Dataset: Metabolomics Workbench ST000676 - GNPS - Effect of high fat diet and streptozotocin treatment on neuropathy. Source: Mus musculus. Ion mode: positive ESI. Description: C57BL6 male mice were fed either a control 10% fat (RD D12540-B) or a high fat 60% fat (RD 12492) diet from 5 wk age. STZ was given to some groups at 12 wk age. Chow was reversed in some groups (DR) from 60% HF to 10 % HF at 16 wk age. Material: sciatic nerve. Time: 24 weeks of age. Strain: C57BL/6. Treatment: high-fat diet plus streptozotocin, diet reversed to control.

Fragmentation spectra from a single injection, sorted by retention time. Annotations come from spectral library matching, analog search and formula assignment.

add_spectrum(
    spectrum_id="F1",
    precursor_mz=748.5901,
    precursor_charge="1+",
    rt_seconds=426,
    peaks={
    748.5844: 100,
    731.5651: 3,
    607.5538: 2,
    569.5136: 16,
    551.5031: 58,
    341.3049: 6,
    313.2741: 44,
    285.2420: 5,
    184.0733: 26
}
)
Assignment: Peaks explained: 551.5031 C35H67O4+, 313.2741 C19H37O3+. Level 3: MGDG 16:0_16:0 | C41H78O10 | [M+NH4]+.

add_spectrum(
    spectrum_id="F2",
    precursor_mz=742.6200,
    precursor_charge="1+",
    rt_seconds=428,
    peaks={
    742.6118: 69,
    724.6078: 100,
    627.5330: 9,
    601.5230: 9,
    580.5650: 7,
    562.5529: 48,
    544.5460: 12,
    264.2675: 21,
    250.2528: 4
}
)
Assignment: Main product ions: 724.6078 C43H82NO7+, 627.5330 C41H71O4+, 580.5650 C37H74NO3+, 562.5529 C37H72NO2+, 544.5460 C37H70NO+, 264.2675 C18H34N+. Lipid HexCer 37:1;O2 (C43H83NO8, [M+H]+); chains and positions are not fixed. (p = 0.99)

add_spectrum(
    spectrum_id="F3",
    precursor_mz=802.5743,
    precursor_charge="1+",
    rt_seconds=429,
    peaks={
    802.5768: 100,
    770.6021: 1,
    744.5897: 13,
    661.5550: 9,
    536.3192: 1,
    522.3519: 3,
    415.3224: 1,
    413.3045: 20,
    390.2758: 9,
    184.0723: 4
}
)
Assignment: Composition C47H81NO7P+; not identified further. Class: Glycerophospholipids. (p = 0.98)

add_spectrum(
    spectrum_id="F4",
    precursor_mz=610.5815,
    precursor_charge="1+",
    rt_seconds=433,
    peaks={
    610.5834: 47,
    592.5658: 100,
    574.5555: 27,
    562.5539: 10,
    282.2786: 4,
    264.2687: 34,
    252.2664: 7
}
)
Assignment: Neutral losses: H2O (water) to 592.5658. Characteristic ions: 264.2687 d18:1 sphingoid base. [M+H]+ of C38H75NO4. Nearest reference: Cer 38:1;O3; the fit is partial. (ceramide)

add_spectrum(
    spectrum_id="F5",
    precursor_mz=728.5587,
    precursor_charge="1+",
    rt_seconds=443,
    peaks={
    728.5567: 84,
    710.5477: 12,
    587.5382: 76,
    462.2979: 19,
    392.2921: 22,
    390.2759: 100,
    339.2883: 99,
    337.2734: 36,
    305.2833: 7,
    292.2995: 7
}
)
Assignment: Main product ions: 587.5382 C39H71O3+, 339.2883 C21H39O3+. Likely formula C41H78NO7P ([M+H]+, ion C41H79NO7P+). Class: Glycerophospholipids. (p = 0.98)

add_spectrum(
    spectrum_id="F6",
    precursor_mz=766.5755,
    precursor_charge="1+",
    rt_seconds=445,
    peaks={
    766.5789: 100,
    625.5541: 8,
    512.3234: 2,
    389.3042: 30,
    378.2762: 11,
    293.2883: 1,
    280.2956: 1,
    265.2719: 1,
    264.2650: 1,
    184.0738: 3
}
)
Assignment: Assigned ions: 625.5541 C42H73O3+, 389.3042 C25H41O3+. Composition C44H81NO7P+; not identified further. Class: Glycerophospholipids. (p = 0.99)

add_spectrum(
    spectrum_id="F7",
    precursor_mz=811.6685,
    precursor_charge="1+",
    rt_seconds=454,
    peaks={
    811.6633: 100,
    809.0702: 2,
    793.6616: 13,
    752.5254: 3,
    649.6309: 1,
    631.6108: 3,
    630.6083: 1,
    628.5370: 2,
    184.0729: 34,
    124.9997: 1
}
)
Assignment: Peaks explained: 793.6616 C47H90N2O5P+, 184.0729 C5H15NO4P+. [M+H]+ of SM 42:3;O2, C47H91N2O6P (rule-based lipid annotation).

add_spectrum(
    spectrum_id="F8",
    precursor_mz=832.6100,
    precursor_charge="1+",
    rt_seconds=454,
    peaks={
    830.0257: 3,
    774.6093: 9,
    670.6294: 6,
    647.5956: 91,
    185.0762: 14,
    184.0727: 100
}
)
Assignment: [M+H]+ of PS 39:1, C45H86NO10P (rule-based lipid annotation).

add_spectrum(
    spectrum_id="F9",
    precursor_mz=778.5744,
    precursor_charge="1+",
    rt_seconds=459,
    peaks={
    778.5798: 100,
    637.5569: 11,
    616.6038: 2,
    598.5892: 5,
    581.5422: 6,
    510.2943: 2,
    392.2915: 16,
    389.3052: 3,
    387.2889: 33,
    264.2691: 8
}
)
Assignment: Assigned ions: 387.2889 C25H39O3+, 264.2691 C18H34N+. Likely formula C45H80NO7P ([M+H]+, ion C45H81NO7P+). Class: Glycerophospholipids. (p = 0.98)

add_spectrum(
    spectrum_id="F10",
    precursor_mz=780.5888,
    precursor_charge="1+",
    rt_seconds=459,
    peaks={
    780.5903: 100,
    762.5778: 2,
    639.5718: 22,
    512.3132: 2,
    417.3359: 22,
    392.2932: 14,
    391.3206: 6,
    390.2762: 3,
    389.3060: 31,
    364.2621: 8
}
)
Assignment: Main product ions: 417.3359 C27H45O3+, 389.3060 C25H41O3+. Likely formula C45H82NO7P ([M+H]+, ion C45H83NO7P+). Class: Glycerophospholipids. (p = 0.99)

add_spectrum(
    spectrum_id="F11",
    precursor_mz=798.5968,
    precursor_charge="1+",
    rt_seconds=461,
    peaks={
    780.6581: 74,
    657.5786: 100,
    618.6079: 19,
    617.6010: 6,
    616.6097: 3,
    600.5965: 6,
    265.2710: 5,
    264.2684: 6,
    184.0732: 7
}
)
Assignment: Fragments: 657.5786 C43H77O4+, 264.2684 C18H34N+, 184.0732 C5H15NO4P+. Composition C45H85NO8P+; not identified further. Class: Glycerophospholipids. (p = 0.95)

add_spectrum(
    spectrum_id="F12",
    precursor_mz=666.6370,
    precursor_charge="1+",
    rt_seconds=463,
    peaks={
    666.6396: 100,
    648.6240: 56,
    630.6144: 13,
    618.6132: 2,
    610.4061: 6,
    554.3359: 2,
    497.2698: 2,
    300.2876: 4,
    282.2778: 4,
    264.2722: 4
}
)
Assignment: Fragments: 648.6240 C42H82NO3+, 630.6144 C42H80NO2+. Likely formula C42H83NO4 ([M+H]+, ion C42H84NO4+). Class: Sphingolipids. (p = 0.95)

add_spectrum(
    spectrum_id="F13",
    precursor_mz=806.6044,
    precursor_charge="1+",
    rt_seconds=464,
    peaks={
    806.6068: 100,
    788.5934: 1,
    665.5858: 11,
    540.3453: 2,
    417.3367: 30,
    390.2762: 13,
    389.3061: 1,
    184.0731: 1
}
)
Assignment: Assigned ions: 540.3453 C29H51NO6P+, 417.3367 C27H45O3+. Likely formula C47H84NO7P ([M+H]+, ion C47H85NO7P+). Class: Glycerophospholipids. (p = 0.99)

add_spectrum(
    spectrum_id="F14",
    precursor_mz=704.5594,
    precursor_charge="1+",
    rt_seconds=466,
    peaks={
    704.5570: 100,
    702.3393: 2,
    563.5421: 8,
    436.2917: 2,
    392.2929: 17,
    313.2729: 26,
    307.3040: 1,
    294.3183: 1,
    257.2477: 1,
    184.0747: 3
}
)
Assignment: Peaks explained: 563.5421 C37H71O3+, 392.2929 C20H43NO4P+, 313.2729 C19H37O3+, 184.0747 C12H10NO+. Composition C39H79NO7P+; not identified further. (p = 0.99)

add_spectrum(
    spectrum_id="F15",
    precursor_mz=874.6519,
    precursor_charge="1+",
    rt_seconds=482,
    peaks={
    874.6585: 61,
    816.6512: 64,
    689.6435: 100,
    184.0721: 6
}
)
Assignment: Fragments: 689.6435 C45H85O4+, 184.0721 C5H15NO4P+. Composition C48H93NO10P+; not identified further. Class: Glycerophospholipids. (p = 1.00)

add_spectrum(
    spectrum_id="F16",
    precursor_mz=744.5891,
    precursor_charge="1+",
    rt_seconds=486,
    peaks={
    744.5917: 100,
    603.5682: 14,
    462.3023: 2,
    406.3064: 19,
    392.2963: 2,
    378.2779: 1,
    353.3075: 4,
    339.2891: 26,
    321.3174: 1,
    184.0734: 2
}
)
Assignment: Fragment formulas: 603.5682 C40H75O3+, 406.3064 C21H45NO4P+, 392.2963 C27H38NO+, 339.2891 C21H39O3+, 184.0734 C5H15NO4P+. Composition C42H83NO7P+; not identified further. Class: Glycerophospholipids. (p = 0.99)

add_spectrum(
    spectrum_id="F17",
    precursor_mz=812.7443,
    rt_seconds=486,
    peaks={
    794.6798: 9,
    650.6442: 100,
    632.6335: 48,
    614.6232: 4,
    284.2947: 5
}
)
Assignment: No confident match or formula.

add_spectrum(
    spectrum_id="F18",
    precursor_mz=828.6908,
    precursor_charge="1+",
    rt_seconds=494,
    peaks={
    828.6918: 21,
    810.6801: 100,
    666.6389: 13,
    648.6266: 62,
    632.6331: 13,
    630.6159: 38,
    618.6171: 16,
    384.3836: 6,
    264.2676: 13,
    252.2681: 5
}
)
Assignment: Peaks explained: 810.6801 C48H92NO8+, 648.6266 C42H82NO3+, 630.6159 C42H80NO2+, 618.6171 C41H80NO2+. Composition C48H94NO9+; not identified further. Class: Sphingolipids. (p = 1.00)

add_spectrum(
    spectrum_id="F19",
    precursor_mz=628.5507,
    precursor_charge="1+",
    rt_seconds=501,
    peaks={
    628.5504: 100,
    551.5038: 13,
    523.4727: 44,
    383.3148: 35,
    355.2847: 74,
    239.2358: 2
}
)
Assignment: Assigned ions: 551.5038 C35H67O4+, 523.4727 C33H63O4+, 383.3148 C23H43O4+, 355.2847 C21H39O4+. Likely formula C37H70O6 ([M+NH4]+, ion C37H74NO6+). Class: Glycerolipids. (p = 1.00)

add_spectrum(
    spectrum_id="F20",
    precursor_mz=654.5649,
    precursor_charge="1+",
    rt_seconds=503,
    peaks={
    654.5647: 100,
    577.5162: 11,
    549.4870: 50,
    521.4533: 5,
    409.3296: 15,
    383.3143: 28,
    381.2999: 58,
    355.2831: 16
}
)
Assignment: Fragments: 577.5162 C37H69O4+, 549.4870 C35H65O4+, 409.3296 C25H45O4+, 383.3143 C23H43O4+, 381.2999 C23H41O4+, 355.2831 C21H39O4+. Lipid: TG 36:1 (C39H72O6, [M+NH4]+).

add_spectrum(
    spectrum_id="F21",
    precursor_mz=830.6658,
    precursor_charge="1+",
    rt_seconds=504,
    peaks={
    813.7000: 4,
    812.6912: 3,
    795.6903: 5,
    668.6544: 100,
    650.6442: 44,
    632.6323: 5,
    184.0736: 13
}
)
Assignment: Peaks explained: 668.6544 C42H86NO4+, 650.6442 C42H84NO3+. Composition C47H93NO8P+; not identified further. Class: Glycerophospholipids. (p = 0.94)

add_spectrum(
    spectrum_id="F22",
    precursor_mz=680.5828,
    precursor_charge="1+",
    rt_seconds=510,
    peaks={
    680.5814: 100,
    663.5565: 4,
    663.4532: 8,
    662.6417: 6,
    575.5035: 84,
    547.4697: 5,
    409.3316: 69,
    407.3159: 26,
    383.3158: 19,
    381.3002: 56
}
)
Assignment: Assigned ions: 575.5035 C37H67O4+, 409.3316 C25H45O4+, 381.3002 C23H41O4+. triacylglycerol; TG 38:2; C41H74O6; [M+NH4]+.

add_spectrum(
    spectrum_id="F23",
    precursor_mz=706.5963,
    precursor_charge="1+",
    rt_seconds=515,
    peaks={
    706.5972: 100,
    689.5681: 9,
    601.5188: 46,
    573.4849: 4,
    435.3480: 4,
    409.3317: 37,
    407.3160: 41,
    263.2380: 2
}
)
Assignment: Fragment formulas: 601.5188 C39H69O4+, 407.3160 C25H43O4+. Lipid: TG 40:3 (C43H76O6, [M+NH4]+).

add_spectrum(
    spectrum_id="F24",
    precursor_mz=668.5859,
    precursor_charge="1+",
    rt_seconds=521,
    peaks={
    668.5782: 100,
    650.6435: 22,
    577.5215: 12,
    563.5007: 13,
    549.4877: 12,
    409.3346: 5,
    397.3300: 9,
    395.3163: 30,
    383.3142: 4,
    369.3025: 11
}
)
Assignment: Composition C40H78NO6+; not identified further. Class: Glycerolipids. (p = 0.94)

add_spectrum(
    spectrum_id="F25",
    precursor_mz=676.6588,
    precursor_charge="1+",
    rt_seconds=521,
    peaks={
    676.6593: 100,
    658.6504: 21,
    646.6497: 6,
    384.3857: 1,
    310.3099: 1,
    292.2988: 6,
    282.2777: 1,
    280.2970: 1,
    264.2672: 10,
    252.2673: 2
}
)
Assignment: Peaks explained: 658.6504 C44H84NO2+, 292.2988 C20H38N+, 264.2672 C18H34N+. [M+H]+ of Cer 44:2;O2, C44H85NO3 (rule-based lipid annotation).

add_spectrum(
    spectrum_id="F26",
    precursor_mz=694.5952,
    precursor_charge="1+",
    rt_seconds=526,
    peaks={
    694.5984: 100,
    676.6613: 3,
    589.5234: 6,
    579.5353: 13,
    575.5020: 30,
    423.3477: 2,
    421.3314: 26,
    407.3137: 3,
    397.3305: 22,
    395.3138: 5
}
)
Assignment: Assigned ions: 575.5020 C37H67O4+, 421.3314 C26H45O4+. Likely formula C42H76O6 ([M+NH4]+, ion C42H80NO6+). Class: Glycerolipids. (p = 0.97)

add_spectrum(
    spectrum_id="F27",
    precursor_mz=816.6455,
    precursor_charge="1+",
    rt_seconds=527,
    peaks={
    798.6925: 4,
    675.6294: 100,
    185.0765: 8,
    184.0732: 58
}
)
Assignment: Main product ions: 675.6294 C44H83O4+, 184.0732 C5H15NO4P+. Precursor ion composition C46H91NO8P+; no structure assigned.

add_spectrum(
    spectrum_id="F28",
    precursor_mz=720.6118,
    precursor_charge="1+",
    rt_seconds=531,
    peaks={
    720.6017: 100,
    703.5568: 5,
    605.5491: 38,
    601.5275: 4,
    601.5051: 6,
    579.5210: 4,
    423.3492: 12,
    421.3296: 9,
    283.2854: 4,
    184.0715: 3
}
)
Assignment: Assigned ions: 605.5491 C39H73O4+, 423.3492 C26H47O4+. Lipid: TG 41:3 (C44H78O6, [M+NH4]+).

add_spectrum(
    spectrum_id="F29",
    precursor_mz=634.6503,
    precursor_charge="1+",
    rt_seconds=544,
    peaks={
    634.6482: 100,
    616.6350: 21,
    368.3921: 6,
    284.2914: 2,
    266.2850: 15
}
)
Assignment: Fragments: 616.6350 C42H82NO+, 266.2850 C18H36N+. Composition C42H84NO2+; not identified further. (p = 1.00).
Ranked candidates for C42H83NO2 [M+H]+: 30% N-[(E,2S,3R)-3-hydroxyoctadec-4-en-2-yl]tetracosanamide, CCCCCCCCCCCCCC=CC(O)C(C)NC(=O)CCCCCCCCCCCCCCCCCCCCCCC | 70% none of these

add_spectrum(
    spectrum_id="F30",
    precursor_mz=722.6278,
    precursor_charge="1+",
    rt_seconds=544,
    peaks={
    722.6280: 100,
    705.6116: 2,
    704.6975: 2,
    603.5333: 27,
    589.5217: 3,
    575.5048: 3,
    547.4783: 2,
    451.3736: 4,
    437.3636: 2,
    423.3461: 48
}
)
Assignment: Fragments: 603.5333 C39H71O4+, 575.5048 C37H67O4+, 437.3636 C27H49O4+, 423.3461 C26H47O4+. Level 3: TG 41:2 | C44H80O6 | [M+NH4]+.

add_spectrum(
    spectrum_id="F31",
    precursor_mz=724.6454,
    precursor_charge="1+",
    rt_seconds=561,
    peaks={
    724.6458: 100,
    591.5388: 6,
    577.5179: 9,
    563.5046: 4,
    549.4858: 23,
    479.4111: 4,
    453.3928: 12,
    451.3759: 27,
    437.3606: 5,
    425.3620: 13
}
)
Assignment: Assigned ions: 549.4858 C35H65O4+, 453.3928 C28H53O4+, 451.3759 C28H51O4+, 425.3620 C26H49O4+. Composition C44H86NO6+; not identified further. (p = 0.99)

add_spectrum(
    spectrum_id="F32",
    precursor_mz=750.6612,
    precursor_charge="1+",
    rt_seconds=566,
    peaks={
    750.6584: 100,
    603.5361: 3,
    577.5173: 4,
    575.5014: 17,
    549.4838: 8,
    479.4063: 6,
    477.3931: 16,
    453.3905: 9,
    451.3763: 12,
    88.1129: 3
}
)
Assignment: Assigned ions: 575.5014 C37H67O4+, 477.3931 C30H53O4+, 451.3763 C28H51O4+. Composition C46H88NO6+; not identified further. (p = 0.99)

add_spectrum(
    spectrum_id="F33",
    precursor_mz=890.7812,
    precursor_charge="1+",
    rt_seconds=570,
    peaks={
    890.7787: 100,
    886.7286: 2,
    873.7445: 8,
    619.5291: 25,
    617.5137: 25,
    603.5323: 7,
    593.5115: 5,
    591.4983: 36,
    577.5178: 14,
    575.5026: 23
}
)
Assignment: Fragments: 619.5291 C39H71O5+, 617.5137 C39H69O5+, 591.4983 C37H67O5+. Composition C55H104NO7+; not identified further. (p = 0.99)

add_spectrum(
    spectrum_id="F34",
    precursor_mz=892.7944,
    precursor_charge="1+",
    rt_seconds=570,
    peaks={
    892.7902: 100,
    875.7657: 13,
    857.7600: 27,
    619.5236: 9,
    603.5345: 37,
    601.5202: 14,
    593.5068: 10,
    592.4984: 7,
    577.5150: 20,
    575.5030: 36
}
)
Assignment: Fragment formulas: 875.7657 C55H103O7+, 857.7600 C55H101O6+, 603.5345 C39H71O4+, 577.5150 C37H69O4+, 575.5030 C37H67O4+. Likely formula C55H102O7 ([M+NH4]+, ion C55H106NO7+). Class: Glycerolipids. (p = 0.97)

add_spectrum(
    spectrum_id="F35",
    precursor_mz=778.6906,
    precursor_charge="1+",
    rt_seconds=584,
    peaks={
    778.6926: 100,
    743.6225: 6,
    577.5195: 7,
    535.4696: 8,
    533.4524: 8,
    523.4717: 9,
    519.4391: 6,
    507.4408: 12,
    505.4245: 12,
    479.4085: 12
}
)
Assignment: Fragment formulas: 507.4408 C32H59O4+, 505.4245 C32H57O4+, 479.4085 C30H55O4+. Composition C48H92NO6+; not identified further. (p = 1.00)

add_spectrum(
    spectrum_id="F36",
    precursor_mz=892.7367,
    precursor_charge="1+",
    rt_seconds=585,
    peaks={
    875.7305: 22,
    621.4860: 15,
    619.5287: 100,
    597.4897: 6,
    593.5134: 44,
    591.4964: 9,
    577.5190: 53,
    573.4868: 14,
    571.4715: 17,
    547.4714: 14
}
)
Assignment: Peaks explained: 619.5287 C39H71O5+, 593.5134 C37H69O5+, 577.5190 C37H69O4+, 571.4715 C37H63O4+. Composition C57H98NO6+; not identified further. Class: Glycerolipids. (p = 0.99)

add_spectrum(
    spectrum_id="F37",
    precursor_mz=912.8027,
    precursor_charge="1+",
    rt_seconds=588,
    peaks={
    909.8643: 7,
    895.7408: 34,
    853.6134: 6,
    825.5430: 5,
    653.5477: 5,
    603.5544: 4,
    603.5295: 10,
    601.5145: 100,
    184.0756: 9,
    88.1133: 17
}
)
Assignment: Likely formula C58H102O6 ([M+NH4]+, ion C58H106NO6+). (p = 0.95)

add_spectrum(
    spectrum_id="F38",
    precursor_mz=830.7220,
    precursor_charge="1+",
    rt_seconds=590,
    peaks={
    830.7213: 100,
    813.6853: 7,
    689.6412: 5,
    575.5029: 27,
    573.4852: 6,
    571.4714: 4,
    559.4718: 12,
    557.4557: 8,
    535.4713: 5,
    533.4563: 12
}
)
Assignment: Fragments: 575.5029 C37H67O4+, 559.4718 C36H63O4+, 557.4557 C36H61O4+, 533.4563 C34H61O4+. Composition C52H96NO6+; not identified further. Class: Glycerolipids. (p = 0.99)
